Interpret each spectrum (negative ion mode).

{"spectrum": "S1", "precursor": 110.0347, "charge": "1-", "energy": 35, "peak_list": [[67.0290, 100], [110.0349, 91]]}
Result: Ion C4H4N3O-, likely [M-H]- of C4H5N3O; structure open. (p = 0.91). Retention 453 s.
Peaks: m/z 67.0290 C3H3N2-; m/z 110.0349 precursor

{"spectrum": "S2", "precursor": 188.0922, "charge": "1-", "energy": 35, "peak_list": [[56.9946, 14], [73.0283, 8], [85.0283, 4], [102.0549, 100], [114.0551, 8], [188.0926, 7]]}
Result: Ion C8H14NO4-, likely [M-H]- of C8H15NO4; structure open. Class: Carboxylic acids and derivatives. (p = 0.99). Retention 395 s.
Ranked candidates for C8H15NO4 [M-H]-: 3-(2-carboxypropylamino)-2-methylpropanoic acid, CC(CNCC(C)C(=O)O)C(=O)O, p=0.29; methyl 3-[(3-methoxy-3-oxopropyl)amino]propanoate, COC(=O)CCNCCC(=O)OC, p=0.05; something else, p=0.66
Peaks: m/z 73.0283 C3H5O2-; m/z 102.0549 C4H8NO2-; m/z 114.0551 C5H8NO2-; m/z 188.0926 precursor

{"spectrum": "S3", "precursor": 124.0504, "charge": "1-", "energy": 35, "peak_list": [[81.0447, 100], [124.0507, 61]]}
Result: Ion C5H6N3O-, likely [M-H]- of C5H7N3O; structure open. (p = 0.90). Retention 373 s.
Peaks: m/z 81.0447 C4H5N2-; m/z 124.0507 precursor

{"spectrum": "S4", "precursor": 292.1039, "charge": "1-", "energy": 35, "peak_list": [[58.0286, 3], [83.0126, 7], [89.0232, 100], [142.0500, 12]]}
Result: Ion C11H18NO8-, likely [M-H]- of C11H19NO8; structure open. Class: Organooxygen compounds. (p = 0.99). Retention 451 s.
Ranked candidates for C11H19NO8 [M-H]-: N-Acetylmuramic acid, CC(=O)NC(C=O)C(OC(C)C(=O)O)C(O)C(O)CO, p=0.75; CC(=O)OC1OC(CO)C(O)C(OC(C)C(=O)O)C1N, p=0.03; something else, p=0.22
Peaks: m/z 83.0126 C4H3O2-; m/z 89.0232 C3H5O3-; m/z 142.0500 C6H8NO3-

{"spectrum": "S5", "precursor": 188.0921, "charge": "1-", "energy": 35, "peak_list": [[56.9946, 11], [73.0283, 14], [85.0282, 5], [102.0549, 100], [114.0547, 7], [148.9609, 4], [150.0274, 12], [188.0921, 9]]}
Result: Ion C8H14NO4-, likely [M-H]- of C8H15NO4; structure open. Class: Carboxylic acids and derivatives. (p = 0.98). Retention 453 s.
Ranked candidates for C8H15NO4 [M-H]-: 3-(2-carboxypropylamino)-2-methylpropanoic acid, CC(CNCC(C)C(=O)O)C(=O)O, p=0.40; methyl 3-[(3-methoxy-3-oxopropyl)amino]propanoate, COC(=O)CCNCCC(=O)OC, p=0.05; something else, p=0.55
Peaks: m/z 73.0283 C3H5O2-; m/z 85.0282 C4H5O2-; m/z 102.0549 C4H8NO2-; m/z 114.0547 C5H8NO2-; m/z 188.0921 precursor

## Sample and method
Instrument: Q Exactive
Preparation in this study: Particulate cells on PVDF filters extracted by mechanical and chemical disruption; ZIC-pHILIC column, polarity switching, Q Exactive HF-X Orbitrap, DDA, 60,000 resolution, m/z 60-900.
This injection: run type: standard; method: HILIC negative mode DDA; material: standard mix of compounds in water; sample source: Standards; chromatography: HILIC; SeQuant ZIC- pHILIC (150 x 2.1mm,5um)
Dataset: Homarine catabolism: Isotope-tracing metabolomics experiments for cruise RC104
